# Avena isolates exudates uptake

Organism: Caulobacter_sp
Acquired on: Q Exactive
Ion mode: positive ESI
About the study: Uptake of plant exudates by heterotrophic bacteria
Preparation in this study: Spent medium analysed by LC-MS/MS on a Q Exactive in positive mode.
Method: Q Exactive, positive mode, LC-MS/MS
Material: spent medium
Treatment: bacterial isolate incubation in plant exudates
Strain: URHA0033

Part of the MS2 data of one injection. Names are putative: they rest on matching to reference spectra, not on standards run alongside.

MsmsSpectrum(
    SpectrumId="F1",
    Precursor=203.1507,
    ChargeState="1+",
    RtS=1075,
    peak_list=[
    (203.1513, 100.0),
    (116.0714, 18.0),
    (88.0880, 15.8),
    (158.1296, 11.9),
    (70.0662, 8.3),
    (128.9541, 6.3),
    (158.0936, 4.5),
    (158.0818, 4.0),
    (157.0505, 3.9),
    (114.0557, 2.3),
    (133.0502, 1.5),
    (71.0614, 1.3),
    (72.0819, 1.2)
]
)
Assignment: N,N-dimethylarginine, C8H18N4O2, [M+H]+, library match (level 2). SMILES CN(C)C(N)=NCCCC(N)C(=O)O. (Carboxylic acids and derivatives).
Annotated peaks: 70.0662 = C4H8N+; 71.0614 = C3H7N2+; 72.0819 = C4H10N+; 88.0880 = C3H10N3+; 116.0714 = C5H10NO2+ from *CCCC(N)C(=O)O; 158.0936 = C6H12N3O2+ loss of C2H7N; 158.1296 = C7H16N3O+ loss of CH3NO; 203.1513 = precursor

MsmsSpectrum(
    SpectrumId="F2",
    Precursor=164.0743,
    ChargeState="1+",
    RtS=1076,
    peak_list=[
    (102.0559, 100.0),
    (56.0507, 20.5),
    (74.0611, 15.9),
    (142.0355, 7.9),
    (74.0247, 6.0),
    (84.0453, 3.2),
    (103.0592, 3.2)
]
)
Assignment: Level 2: S-methylmethionine | C6H14NO2S | [M]+ | C[S+](C)CCC(N)C(=O)O. Belongs to Carboxylic acids and derivatives.
Annotated peaks: 56.0507 = C3H6N+; 74.0247 = C2H4NO2+ loss of C4H10S; 74.0611 = C3H8NO+ loss of C3H6OS; 84.0453 = C4H6NO+ loss of C2H8OS; 102.0559 = C4H8NO2+ from *CCC(N)C(=O)O

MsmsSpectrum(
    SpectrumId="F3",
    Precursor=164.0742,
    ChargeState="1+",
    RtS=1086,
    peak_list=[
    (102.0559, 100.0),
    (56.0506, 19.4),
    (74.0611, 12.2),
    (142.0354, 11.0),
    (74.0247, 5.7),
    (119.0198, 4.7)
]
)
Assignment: [M]+, C6H14NO2S, C[S+](C)CCC(N)C(=O)O, S-methylmethionine [level 2] Isomers are not excluded. Compound class: Organic acids and derivatives > Carboxylic acids and derivatives.
Annotated peaks: 56.0506 = C3H6N+; 74.0247 = C2H4NO2+ loss of C4H10S; 74.0611 = C3H8NO+ loss of C3H6OS; 102.0559 = C4H8NO2+ from *CCC(N)C(=O)O

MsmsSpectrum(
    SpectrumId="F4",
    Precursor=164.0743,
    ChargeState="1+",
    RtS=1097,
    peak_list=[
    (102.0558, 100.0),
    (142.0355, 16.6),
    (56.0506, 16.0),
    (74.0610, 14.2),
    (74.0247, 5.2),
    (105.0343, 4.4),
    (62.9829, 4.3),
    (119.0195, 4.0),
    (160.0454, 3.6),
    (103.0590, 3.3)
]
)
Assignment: Level 2: S-methylmethionine | C6H14NO2S | [M]+ | C[S+](C)CCC(N)C(=O)O. (Organic acids and derivatives > Carboxylic acids and derivatives).
Annotated peaks: 56.0506 = C3H6N+; 74.0247 = C2H4NO2+ loss of C4H10S; 74.0610 = C3H8NO+ loss of C3H6OS; 102.0558 = C4H8NO2+ from *CCC(N)C(=O)O

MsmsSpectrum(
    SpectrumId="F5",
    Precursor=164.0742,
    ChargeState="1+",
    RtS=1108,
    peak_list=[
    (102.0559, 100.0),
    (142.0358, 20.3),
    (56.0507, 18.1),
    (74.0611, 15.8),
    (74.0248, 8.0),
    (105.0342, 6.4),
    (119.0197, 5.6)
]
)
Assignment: Level 2: S-methylmethionine | C6H14NO2S | [M]+ | C[S+](C)CCC(N)C(=O)O. Compound class: Organic acids and derivatives > Carboxylic acids and derivatives.
Annotated peaks: 56.0507 = C3H6N+; 74.0248 = C2H4NO2+ loss of C4H10S; 74.0611 = C3H8NO+ loss of C3H6OS; 102.0559 = C4H8NO2+ from *CCC(N)C(=O)O
